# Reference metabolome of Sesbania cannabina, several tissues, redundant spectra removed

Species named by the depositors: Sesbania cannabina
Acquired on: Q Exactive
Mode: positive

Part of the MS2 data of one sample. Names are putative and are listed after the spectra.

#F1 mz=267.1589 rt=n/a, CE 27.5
**30-100%** 67.0551 [C5H7+]	81.0705 [C6H9+]	105.0703 [C8H9+]	147.1168 [C11H15+]	267.1590 [C15H23O4+ (precursor)]
**5-30%** 55.0551 [C4H7+]	57.0343 [C3H5O+]	69.0707 [C5H9+]	69.9966	79.0549 [C6H7+]	81.0342 [C5H5O+]	83.0498 [C5H7O+]	83.0861 [C6H11+]	85.0653 [C5H9O+]	91.0548 [C7H7+]	93.0704 [C7H9+]	95.0494 [C6H7O+]	95.0860 [C7H11+]	97.0652 [C6H9O+]	107.0858 [C8H11+]	119.0858 [C9H11+]	121.1014 [C9H13+]	123.1171 [C9H15+]	165.1276 [C11H17O+]
**0-5%** 133.1012 [C10H13+]
#F2 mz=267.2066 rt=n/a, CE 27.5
**30-100%** 108.0811 [C7H10N+]	150.1277 [C10H16N+]	164.1435 [C11H18N+]	165.0786 [C9H11NO2+•]	208.1332 [C12H18NO2+ loss of C3H9N]	223.1805 [C13H23N2O+ loss of C2H4O]	267.2069 [C15H27N2O2+ (precursor)]
**5-30%** 55.0551 [C4H7+]	67.0550 [C5H7+]	72.0451 [C3H6NO+]	79.0549 [C6H7+]	80.0501 [C5H6N+]	81.0342 [C5H5O+]	81.0706 [C6H9+]	91.0547 [C7H7+]	93.0704 [C7H9+]	95.0860 [C7H11+]	105.0702 [C8H9+]	107.0859 [C8H11+]	120.0810 [C8H10N+]	121.0888 [C8H11N+•]	122.0967 [C8H12N+]	134.0965 [C9H12N+]	135.1169 [C10H15+]	136.1120 [C9H14N+]	151.0865 [C8H11N2O+]	151.1358	152.0569	152.1432 [C10H18N+]	166.1592 [C11H20N+]	206.1540 [C13H20NO+ loss of C2H7NO]	208.1689 [C13H22NO+ loss of C2H5NO]	221.1649 [C13H21N2O+ loss of C2H6O]	250.1439	250.1804 [C15H24NO2+ loss of NH3]
**0-5%** 162.1276 [C11H16N+]
#F3 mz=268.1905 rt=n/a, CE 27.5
**30-100%** 224.1644 [C13H22NO2+ loss of C2H4O]	268.1906 [C15H26NO3+ (precursor)]
**5-30%** 93.0704 [C7H9+]	108.0811 [C7H10N+]	122.0966 [C8H12N+]	150.1277 [C10H16N+]	151.1356
**0-5%** 136.1122 [C9H14N+]
#F4 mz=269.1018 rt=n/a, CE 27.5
**30-100%** 163.0754 [C10H11O2+]	191.0703 [C11H11O3+ loss of C2H6O3]	219.0651 [C12H11O4+ loss of CH6O2]	251.0914 [C13H15O5+ loss of H2O]
**5-30%** 55.0187 [C3H3O+]	57.0343 [C3H5O+]	67.0550 [C5H7+]	79.0549 [C6H7+]	81.0706 [C6H9+]	91.0547 [C7H7+]	93.0703 [C7H9+]	95.0497 [C6H7O+]	103.0546 [C8H7+]	105.0702 [C8H9+]	107.0494 [C7H7O+]	109.0649 [C7H9O+]	115.0543 [C9H7+]	117.0702 [C9H9+]	119.0496 [C8H7O+]	121.0652 [C8H9O+]	131.0494 [C9H7O+]	133.0651 [C9H9O+]	135.0442 [C8H7O2+]	135.0806 [C9H11O+]	137.0597 [C8H9O2+]	145.0649 [C10H9O+]	149.0595 [C9H9O2+]	152.0566	153.0616	165.0545 [C9H9O3+]	173.0600 [C11H9O2+ loss of C2H8O4]	177.0544 [C10H9O3+ loss of C3H8O3]	183.0649 [C9H11O4+ loss of C4H6O2]	201.0544 [C12H9O3+ loss of CH8O3]	209.0806 [C11H13O4+ loss of C2H4O2]	237.0760 [C12H13O5+ loss of CH4O]
#F5 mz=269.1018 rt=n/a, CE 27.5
**30-100%** 79.0549 [C6H7+]	91.0547 [C7H7+]	163.0754 [C10H11O2+]	191.0702 [C11H11O3+ loss of C2H6O3]	219.0652 [C12H11O4+ loss of CH6O2]	237.0756 [C12H13O5+ loss of CH4O]	251.0913 [C13H15O5+ loss of H2O]	255.0864 [C12H15O6+ loss of CH2]
**5-30%** 55.0187 [C3H3O+]	55.0550 [C4H7+]	57.0343 [C3H5O+]	67.0550 [C5H7+]	81.0705 [C6H9+]	83.0498 [C5H7O+]	93.0703 [C7H9+]	95.0497 [C6H7O+]	103.0546 [C8H7+]	105.0703 [C8H9+]	107.0493 [C7H7O+]	107.0855 [C8H11+]	109.0650 [C7H9O+]	115.0546 [C9H7+]	117.0701 [C9H9+]	119.0494 [C8H7O+]	119.0855 [C9H11+]	121.0648 [C8H9O+]	135.0441 [C8H7O2+]	135.0807 [C9H11O+]	137.0598 [C8H9O2+]	145.0648 [C10H9O+]	149.0596 [C9H9O2+]	165.0546 [C9H9O3+]	173.0598 [C11H9O2+ loss of C2H8O4]	177.0546 [C10H9O3+ loss of C3H8O3]	201.0545 [C12H9O3+ loss of CH8O3]	209.0806 [C11H13O4+ loss of C2H4O2]

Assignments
F1 (267.1589): The ion is C15H23O4+.
F2 (267.2066): C15H27N2O2+; most likely C15H26N2O2 as [M+H]+. No structure assigned. Estimated probability 0.71.
F3 (268.1905): The ion is C15H26NO3+.
F4 (269.1018): C13H17O6+; most likely C13H16O6 as [M+H]+. No structure assigned. Estimated probability 0.96.
F5 (269.1018): C13H17O6+; most likely C13H16O6 as [M+H]+. No structure assigned.
